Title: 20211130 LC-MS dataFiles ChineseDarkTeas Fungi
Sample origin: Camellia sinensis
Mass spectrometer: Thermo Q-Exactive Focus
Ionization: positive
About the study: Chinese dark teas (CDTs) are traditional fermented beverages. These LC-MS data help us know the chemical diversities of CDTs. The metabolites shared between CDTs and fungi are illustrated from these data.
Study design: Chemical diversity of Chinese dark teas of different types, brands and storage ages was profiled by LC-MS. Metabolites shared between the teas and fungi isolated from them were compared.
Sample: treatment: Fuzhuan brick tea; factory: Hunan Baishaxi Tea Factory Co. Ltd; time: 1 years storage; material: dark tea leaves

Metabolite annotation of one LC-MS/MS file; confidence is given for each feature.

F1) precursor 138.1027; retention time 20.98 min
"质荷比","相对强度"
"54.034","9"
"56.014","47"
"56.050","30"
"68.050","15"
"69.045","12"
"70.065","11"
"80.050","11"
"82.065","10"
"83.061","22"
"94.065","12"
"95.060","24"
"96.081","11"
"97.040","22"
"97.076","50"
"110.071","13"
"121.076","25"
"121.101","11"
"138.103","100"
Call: Ion formula C7H12N3+; adduct and structure open. Confidence 1.00.
Peak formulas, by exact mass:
54.034 = C3H4N+ (loss of C4H8N2)
56.050 = C3H6N+ (loss of C4H6N2)
68.050 = C4H6N+ (loss of C3H6N2)
69.045 = C3H5N2+ (loss of C4H7N)
70.065 = C4H8N+ (loss of C3H4N2)
80.050 = C5H6N+ (loss of C2H6N2)
82.065 = C5H8N+ (loss of C2H4N2)
83.061 = C4H7N2+ (loss of C3H5N)
94.065 = C6H8N+ (loss of CH4N2)
95.060 = C5H7N2+ (loss of C2H5N)
96.081 = C6H10N+ (loss of CH2N2)
97.076 = C5H9N2+ (loss of C2H3N)
110.071 = C5H8N3+ (loss of C2H4)
121.076 = C7H9N2+ (loss of NH3)
138.103 = C7H12N3+ precursor

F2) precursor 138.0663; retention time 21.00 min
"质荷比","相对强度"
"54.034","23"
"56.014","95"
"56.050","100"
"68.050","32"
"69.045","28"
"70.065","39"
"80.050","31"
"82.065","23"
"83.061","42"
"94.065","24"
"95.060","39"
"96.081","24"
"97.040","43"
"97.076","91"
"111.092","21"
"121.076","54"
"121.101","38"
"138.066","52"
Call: Ion formula C6H8N3O+; adduct and structure open. Confidence 1.00.
Peak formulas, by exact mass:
54.034 = C3H4N+ (loss of C3H4N2O)
56.014 = C2H2NO+ (loss of C4H6N2)
56.050 = C3H6N+ (loss of C3H2N2O)
68.050 = C4H6N+ (loss of C2H2N2O)
69.045 = C3H5N2+ (loss of C3H3NO)
70.065 = C4H8N+ (loss of C2N2O)
80.050 = C5H6N+ (loss of CH2N2O)
82.065 = C5H8N+ (loss of CN2O)
83.061 = C4H7N2+ (loss of C2HNO)
95.060 = C5H7N2+ (loss of HNCO)
97.040 = C4H5N2O+ (loss of C2H3N)
138.066 = C6H8N3O+ precursor

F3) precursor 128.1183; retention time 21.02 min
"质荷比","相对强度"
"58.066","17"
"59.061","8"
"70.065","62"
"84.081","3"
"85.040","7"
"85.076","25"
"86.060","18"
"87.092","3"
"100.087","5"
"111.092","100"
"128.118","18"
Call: Ion formula C6H14N3+; adduct and structure open. Confidence 1.00.
Ranked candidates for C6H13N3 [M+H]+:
3-(3-aminopropylamino)propanenitrile, N#CCCNCCCN, p=10%
(2-methyl-1,4,5,6-tetrahydropyrimidin-6-yl)methanamine, CC1=NCCC(CN)N1, p=6%
something else, p=84%
Peak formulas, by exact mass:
58.066 = C3H8N+ (loss of C3H6N2)
59.061 = C2H7N2+ (loss of C4H7N)
70.065 = C4H8N+ (loss of C2H6N2)
85.076 = C4H9N2+ (loss of C2H5N)
100.087 = C4H10N3+ (loss of C2H4)
111.092 = C6H11N2+ (loss of NH3)
128.118 = C6H14N3+ precursor

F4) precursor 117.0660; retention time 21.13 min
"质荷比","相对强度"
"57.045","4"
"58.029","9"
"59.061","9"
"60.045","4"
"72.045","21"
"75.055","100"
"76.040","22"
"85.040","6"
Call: Likely formula C4H8N2O2 ([M+H]+, ion C4H9N2O2+). Confidence 0.95.
Ranked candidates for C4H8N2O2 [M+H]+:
N-[(Z)-methoxyiminomethyl]acetamide, CON=CNC(C)=O, p=8%
CC(=O)NNC(C)=O, p=7%
methyl N'-acetylcarbamimidate, COC(N)=NC(C)=O, p=5%
something else, p=80%
Peak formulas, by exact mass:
57.045 = C2H5N2+ (loss of C2H4O2)
58.029 = C2H4NO+ (loss of C2H5NO)
59.061 = C2H7N2+ (loss of C2H2O2)
60.045 = C2H6NO+ (loss of C2H3NO)
72.045 = C3H6NO+ (loss of CH3NO)
75.055 = C2H7N2O+ (loss of C2H2O)
76.040 = C2H6NO2+ (loss of C2H3N)
85.040 = C3H5N2O+ (loss of CH4O)

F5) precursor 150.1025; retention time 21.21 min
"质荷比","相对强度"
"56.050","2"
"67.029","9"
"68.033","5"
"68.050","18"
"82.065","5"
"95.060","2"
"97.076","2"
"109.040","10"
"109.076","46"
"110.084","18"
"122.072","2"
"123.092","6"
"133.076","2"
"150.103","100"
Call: Ion formula C8H12N3+; adduct and structure open. Confidence 1.00.
Peak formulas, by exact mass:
67.029 = C3H3N2+ (loss of C5H9N)
68.050 = C4H6N+ (loss of C4H6N2)
82.065 = C5H8N+ (loss of C3H4N2)
109.076 = C6H9N2+ (loss of C2H3N)
122.072 = C6H8N3+ (loss of C2H4)
123.092 = C7H11N2+ (loss of HCN)
133.076 = C8H9N2+ (loss of NH3)
150.103 = C8H12N3+ precursor

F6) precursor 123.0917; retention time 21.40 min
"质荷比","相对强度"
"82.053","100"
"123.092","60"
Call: Likely formula C7H10N2 ([M+H]+, ion C7H11N2+). Confidence 0.91.

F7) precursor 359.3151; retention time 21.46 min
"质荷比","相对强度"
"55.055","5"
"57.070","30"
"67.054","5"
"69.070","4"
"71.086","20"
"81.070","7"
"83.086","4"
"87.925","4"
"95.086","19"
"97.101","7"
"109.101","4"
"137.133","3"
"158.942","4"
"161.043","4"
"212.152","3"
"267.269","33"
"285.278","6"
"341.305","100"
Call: [M+H]+ of C21H42O4. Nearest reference: MG 18:0; the fit is partial. Class: monoacylglycerol.
Peak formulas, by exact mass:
55.055 = C4H7+
57.070 = C4H9+
67.054 = C5H7+
69.070 = C5H9+
71.086 = C5H11+
81.070 = C6H9+
83.086 = C6H11+
95.086 = C7H11+
97.101 = C7H13+
109.101 = C8H13+
137.133 = C10H17+
267.269 = C18H35O+ (loss of C3H8O3)
285.278 = C18H37O2+ (loss of C3H6O2)
341.305 = C21H41O3+ (loss of H2O)

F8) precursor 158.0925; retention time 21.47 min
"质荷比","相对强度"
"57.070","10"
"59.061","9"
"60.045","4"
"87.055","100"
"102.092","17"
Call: Ion formula C6H12N3O2+; adduct and structure open. Confidence 0.99.
Peak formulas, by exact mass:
57.070 = C4H9+ (loss of C2H3N3O2)
59.061 = C2H7N2+ (loss of C4H5NO2)
87.055 = C3H7N2O+ (loss of C3H5NO)
102.092 = C5H12NO+ (loss of CN2O)

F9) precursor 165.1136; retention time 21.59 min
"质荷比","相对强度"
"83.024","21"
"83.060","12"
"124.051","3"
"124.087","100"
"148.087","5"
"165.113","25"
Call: Ion formula C8H13N4+; adduct and structure open. Confidence 1.00.
Peak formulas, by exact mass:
83.060 = C4H7N2+ (loss of C4H6N2)
124.087 = C6H10N3+ (loss of C2H3N)
148.087 = C8H10N3+ (loss of NH3)
165.113 = C8H13N4+ precursor

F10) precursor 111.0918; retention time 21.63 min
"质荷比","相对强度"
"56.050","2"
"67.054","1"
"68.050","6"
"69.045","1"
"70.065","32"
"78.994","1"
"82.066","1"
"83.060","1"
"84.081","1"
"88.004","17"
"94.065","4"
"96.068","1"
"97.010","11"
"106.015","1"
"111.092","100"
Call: Ion formula C6H11N2+; adduct and structure open. Confidence 1.00.
Peak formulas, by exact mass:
56.050 = C3H6N+ (loss of C3H5N)
68.050 = C4H6N+ (loss of C2H5N)
70.065 = C4H8N+ (loss of C2H3N)
94.065 = C6H8N+ (loss of NH3)
111.092 = C6H11N2+ precursor

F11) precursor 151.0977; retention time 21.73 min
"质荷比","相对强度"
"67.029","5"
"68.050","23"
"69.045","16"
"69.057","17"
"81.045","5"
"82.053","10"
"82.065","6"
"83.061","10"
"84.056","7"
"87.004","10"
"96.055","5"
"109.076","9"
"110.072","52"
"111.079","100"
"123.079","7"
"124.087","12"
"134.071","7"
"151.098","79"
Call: Ion formula C7H11N4+; adduct and structure open. Confidence 0.99.
Peak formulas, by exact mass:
67.029 = C3H3N2+ (loss of C4H8N2)
68.050 = C4H6N+ (loss of C3H5N3)
69.045 = C3H5N2+ (loss of C4H6N2)
81.045 = C4H5N2+ (loss of C3H6N2)
82.065 = C5H8N+ (loss of C2H3N3)
83.061 = C4H7N2+ (loss of C3H4N2)
84.056 = C3H6N3+ (loss of C4H5N)
96.055 = C4H6N3+ (loss of C3H5N)
109.076 = C6H9N2+ (loss of CH2N2)
110.072 = C5H8N3+ (loss of C2H3N)
124.087 = C6H10N3+ (loss of HCN)
134.071 = C7H8N3+ (loss of NH3)
151.098 = C7H11N4+ precursor

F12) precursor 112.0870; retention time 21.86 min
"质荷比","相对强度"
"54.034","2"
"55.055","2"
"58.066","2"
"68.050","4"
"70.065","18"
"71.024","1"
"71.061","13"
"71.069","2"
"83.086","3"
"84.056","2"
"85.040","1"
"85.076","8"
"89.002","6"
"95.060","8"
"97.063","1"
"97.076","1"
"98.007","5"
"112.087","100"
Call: Ion formula C5H10N3+; adduct and structure open. Confidence 1.00.
Peak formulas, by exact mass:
54.034 = C3H4N+ (loss of C2H6N2)
55.055 = C4H7+ (loss of CH3N3)
58.066 = C3H8N+ (loss of C2H2N2)
68.050 = C4H6N+ (loss of CH4N2)
70.065 = C4H8N+ (loss of CH2N2)
71.061 = C3H7N2+ (loss of C2H3N)
84.056 = C3H6N3+ (loss of C2H4)
85.076 = C4H9N2+ (loss of HCN)
95.060 = C5H7N2+ (loss of NH3)
112.087 = C5H10N3+ precursor

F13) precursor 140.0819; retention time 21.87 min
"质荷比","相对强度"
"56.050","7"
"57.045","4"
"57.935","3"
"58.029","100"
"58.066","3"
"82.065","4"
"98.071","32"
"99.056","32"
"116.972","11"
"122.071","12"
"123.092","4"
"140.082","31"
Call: Ion formula C6H10N3O+; adduct and structure open. Confidence 1.00.
Peak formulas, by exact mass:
56.050 = C3H6N+ (loss of C3H4N2O)
57.045 = C2H5N2+ (loss of C4H5NO)
58.029 = C2H4NO+ (loss of C4H6N2)
82.065 = C5H8N+ (loss of CH2N2O)
98.071 = C4H8N3+ (loss of C2H2O)
99.056 = C4H7N2O+ (loss of C2H3N)
122.071 = C6H8N3+ (loss of H2O)
140.082 = C6H10N3O+ precursor

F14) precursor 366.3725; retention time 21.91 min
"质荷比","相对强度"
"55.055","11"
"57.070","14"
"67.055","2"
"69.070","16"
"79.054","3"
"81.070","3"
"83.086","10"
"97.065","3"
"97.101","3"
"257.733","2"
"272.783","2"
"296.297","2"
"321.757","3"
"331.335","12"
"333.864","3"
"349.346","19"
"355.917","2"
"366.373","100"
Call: Ion formula C24H48NO+; adduct and structure open. Confidence 0.99.
Peak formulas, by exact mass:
55.055 = C4H7+
57.070 = C4H9+
67.055 = C5H7+
69.070 = C5H9+
79.054 = C6H7+
81.070 = C6H9+
83.086 = C6H11+
97.065 = C6H9O+
97.101 = C7H13+
331.335 = C24H43+ (loss of H2O + NH3)
349.346 = C24H45O+ (loss of NH3)
366.373 = C24H48NO+ precursor

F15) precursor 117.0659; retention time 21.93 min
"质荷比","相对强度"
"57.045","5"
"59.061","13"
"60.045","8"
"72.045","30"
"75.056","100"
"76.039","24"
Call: Likely formula C4H8N2O2 ([M+H]+, ion C4H9N2O2+). Confidence 0.93.
Ranked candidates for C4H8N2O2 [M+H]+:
N-[(Z)-methoxyiminomethyl]acetamide, CON=CNC(C)=O, p=8%
CC(=O)NNC(C)=O, p=7%
methyl N'-acetylcarbamimidate, COC(N)=NC(C)=O, p=5%
something else, p=80%
Peak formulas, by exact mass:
57.045 = C2H5N2+ (loss of C2H4O2)
59.061 = C2H7N2+ (loss of C2H2O2)
60.045 = C2H6NO+ (loss of C2H3NO)
72.045 = C3H6NO+ (loss of CH3NO)
75.056 = C2H7N2O+ (loss of C2H2O)
76.039 = C2H6NO2+ (loss of C2H3N)

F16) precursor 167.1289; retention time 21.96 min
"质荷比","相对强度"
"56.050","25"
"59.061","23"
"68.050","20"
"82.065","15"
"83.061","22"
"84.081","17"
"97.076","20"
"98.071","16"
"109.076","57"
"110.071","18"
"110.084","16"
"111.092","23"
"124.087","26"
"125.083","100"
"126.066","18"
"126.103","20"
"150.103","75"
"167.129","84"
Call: Ion formula C8H15N4+; adduct and structure open. Confidence 1.00.
Peak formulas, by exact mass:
56.050 = C3H6N+ (loss of C5H9N3)
59.061 = C2H7N2+ (loss of C6H8N2)
68.050 = C4H6N+ (loss of C4H9N3)
82.065 = C5H8N+ (loss of C3H7N3)
83.061 = C4H7N2+ (loss of C4H8N2)
84.081 = C5H10N+ (loss of C3H5N3)
97.076 = C5H9N2+ (loss of C3H6N2)
98.071 = C4H8N3+ (loss of C4H7N)
109.076 = C6H9N2+ (loss of C2H6N2)
110.071 = C5H8N3+ (loss of C3H7N)
111.092 = C6H11N2+ (loss of C2H4N2)
124.087 = C6H10N3+ (loss of C2H5N)
125.083 = C5H9N4+ (loss of C3H6)
126.103 = C6H12N3+ (loss of C2H3N)
150.103 = C8H12N3+ (loss of NH3)
167.129 = C8H15N4+ precursor

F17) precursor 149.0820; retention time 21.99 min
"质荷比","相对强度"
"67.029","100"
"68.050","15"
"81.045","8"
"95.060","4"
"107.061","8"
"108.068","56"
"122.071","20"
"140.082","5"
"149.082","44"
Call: Ion formula C7H9N4+; adduct and structure open. Confidence 1.00.
Peak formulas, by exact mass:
67.029 = C3H3N2+ (loss of C4H6N2)
68.050 = C4H6N+ (loss of C3H3N3)
81.045 = C4H5N2+ (loss of C3H4N2)
95.060 = C5H7N2+ (loss of C2H2N2)
107.061 = C6H7N2+ (loss of CH2N2)
108.068 = C6H8N2+•
122.071 = C6H8N3+ (loss of HCN)
149.082 = C7H9N4+ precursor

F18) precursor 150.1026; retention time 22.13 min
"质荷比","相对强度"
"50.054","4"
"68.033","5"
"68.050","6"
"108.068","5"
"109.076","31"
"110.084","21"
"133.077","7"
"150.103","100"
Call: Ion formula C8H12N3+; adduct and structure open. Confidence 1.00.
Peak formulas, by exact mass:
68.050 = C4H6N+ (loss of C4H6N2)
108.068 = C6H8N2+•
109.076 = C6H9N2+ (loss of C2H3N)
133.077 = C8H9N2+ (loss of NH3)
150.103 = C8H12N3+ precursor

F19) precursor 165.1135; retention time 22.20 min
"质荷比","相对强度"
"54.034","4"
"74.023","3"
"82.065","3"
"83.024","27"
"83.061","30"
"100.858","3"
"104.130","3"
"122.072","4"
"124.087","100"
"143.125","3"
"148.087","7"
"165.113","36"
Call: Ion formula C8H13N4+; adduct and structure open. Confidence 1.00.
Peak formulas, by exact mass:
83.061 = C4H7N2+ (loss of C4H6N2)
124.087 = C6H10N3+ (loss of C2H3N)
148.087 = C8H10N3+ (loss of NH3)
165.113 = C8H13N4+ precursor

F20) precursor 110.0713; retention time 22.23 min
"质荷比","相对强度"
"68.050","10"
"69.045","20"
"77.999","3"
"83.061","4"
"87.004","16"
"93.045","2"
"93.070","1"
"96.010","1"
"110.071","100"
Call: Ion formula C5H8N3+; adduct and structure open. Confidence 1.00.
Peak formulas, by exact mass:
68.050 = C4H6N+ (loss of CH2N2)
69.045 = C3H5N2+ (loss of C2H3N)
83.061 = C4H7N2+ (loss of HCN)
93.045 = C5H5N2+ (loss of NH3)
110.071 = C5H8N3+ precursor
